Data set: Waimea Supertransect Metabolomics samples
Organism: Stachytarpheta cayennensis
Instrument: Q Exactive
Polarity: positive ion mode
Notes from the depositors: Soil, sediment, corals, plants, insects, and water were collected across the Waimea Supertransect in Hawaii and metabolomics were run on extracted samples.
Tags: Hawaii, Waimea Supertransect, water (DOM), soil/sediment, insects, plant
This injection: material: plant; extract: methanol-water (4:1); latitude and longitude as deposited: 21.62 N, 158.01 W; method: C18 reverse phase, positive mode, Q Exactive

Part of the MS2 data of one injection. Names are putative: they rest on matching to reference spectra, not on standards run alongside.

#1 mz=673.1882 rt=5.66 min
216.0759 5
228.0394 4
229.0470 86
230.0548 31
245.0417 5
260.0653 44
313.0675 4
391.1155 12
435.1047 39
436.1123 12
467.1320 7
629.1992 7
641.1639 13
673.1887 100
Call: Likely formula C34H34O13 ([M+Na]+, ion C34H34NaO13+). Class: Benzene and substituted derivatives.
Peak formulas, by exact mass: 229.0470: C11H10NaO4+; 230.0548: C11H11NaO4+•; 245.0417: C11H10NaO5+; 260.0653: C12H13NaO5+•; 391.1155: C21H20NaO6+; 435.1047: C22H20NaO8+; 467.1320: C23H24NaO9+; 629.1992: C33H34NaO11+; 641.1639: C33H30NaO12+; 673.1887: C34H34NaO13+ (precursor)

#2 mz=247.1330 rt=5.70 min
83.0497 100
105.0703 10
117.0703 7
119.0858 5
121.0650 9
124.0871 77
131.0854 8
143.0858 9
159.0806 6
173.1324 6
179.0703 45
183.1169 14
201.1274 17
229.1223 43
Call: Composition C15H19O3+; not identified further.
Peak formulas, by exact mass: 83.0497: C5H7O+; 105.0703: C8H9+; 117.0703: C9H9+; 119.0858: C9H11+; 121.0650: C8H9O+; 131.0854: C10H11+; 143.0858: C11H11+; 159.0806: C11H11O+; 173.1324: C13H17+; 179.0703: C10H11O3+; 183.1169: C14H15+; 201.1274: C14H17O+; 229.1223: C15H17O2+

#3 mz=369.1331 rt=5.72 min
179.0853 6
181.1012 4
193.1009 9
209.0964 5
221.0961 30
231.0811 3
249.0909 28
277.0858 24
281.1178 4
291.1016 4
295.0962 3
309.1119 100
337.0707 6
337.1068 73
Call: Likely formula C21H20O6 ([M+H]+, ion C21H21O6+).
Peak formulas, by exact mass: 179.0853: C14H11+; 181.1012: C14H13+; 193.1009: C15H13+; 209.0964: C15H13O+; 221.0961: C16H13O+; 249.0909: C17H13O2+; 277.0858: C18H13O3+; 281.1178: C18H17O3+; 291.1016: C19H15O3+; 309.1119: C19H17O4+; 337.1068: C20H17O5+

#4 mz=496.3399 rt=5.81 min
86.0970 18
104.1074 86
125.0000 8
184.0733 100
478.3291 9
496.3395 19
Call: Level 3: LPC 16:0 | C24H50NO7P | [M+H]+.
Peak formulas, by exact mass: 86.0970: C5H12N+; 104.1074: C5H14NO+; 125.0000: C2H6O4P+; 184.0733: C5H15NO4P+; 478.3291: C24H49NO6P+; 496.3395: C24H51NO7P+ (precursor)

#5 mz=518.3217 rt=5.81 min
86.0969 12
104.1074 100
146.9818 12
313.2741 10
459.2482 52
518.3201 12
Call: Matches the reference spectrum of LPC 16:0: C24H50NO7P, ion [M+Na]+. The spectrum gives chain length, not branching or attachment site.
Peak formulas, by exact mass: 86.0969: C5H12N+; 104.1074: C5H14NO+; 146.9818: C2H5NaO4P+; 313.2741: C19H37O3+; 459.2482: C21H41NaO7P+; 518.3201: C24H50NNaO7P+ (precursor)

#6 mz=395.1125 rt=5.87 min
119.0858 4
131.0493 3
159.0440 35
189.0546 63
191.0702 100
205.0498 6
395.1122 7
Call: Tentative composition C22H19O7+.
Peak formulas, by exact mass: 159.0440: C10H7O2+; 189.0546: C11H9O3+; 191.0702: C11H11O3+; 205.0498: C11H9O4+; 395.1122: C22H19O7+ (precursor)
Ranked candidates for C22H18O7 [M+H]+: COC1CC(=O)c2cccc3c2C12Oc1cccc4c1C(O3)(O2)C(OC)CC4=O (in silico): 0.10; none of these: 0.90

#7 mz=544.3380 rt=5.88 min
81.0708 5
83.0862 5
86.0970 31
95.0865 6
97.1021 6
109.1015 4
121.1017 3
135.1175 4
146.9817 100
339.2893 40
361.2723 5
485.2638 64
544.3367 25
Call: Likely formula C26H52NO7P ([M+Na]+, ion C26H52NNaO7P+).
Peak formulas, by exact mass: 81.0708: C6H9+; 83.0862: C6H11+; 86.0970: C5H12N+; 95.0865: C7H11+; 97.1021: C7H13+; 146.9817: C2H5NaO4P+; 339.2893: C21H39O3+; 361.2723: C21H38NaO3+; 485.2638: C23H43NaO7P+; 544.3367: C26H52NNaO7P+ (precursor)

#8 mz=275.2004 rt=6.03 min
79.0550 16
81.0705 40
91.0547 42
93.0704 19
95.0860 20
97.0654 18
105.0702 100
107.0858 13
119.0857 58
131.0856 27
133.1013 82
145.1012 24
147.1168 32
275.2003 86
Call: Composition C18H27O2+; not identified further.
Peak formulas, by exact mass: 79.0550: C6H7+; 81.0705: C6H9+; 91.0547: C7H7+; 93.0704: C7H9+; 95.0860: C7H11+; 97.0654: C6H9O+; 105.0702: C8H9+; 107.0858: C8H11+; 119.0857: C9H11+; 131.0856: C10H11+; 133.1013: C10H13+; 145.1012: C11H13+; 147.1168: C11H15+; 275.2003: C18H27O2+ (precursor)
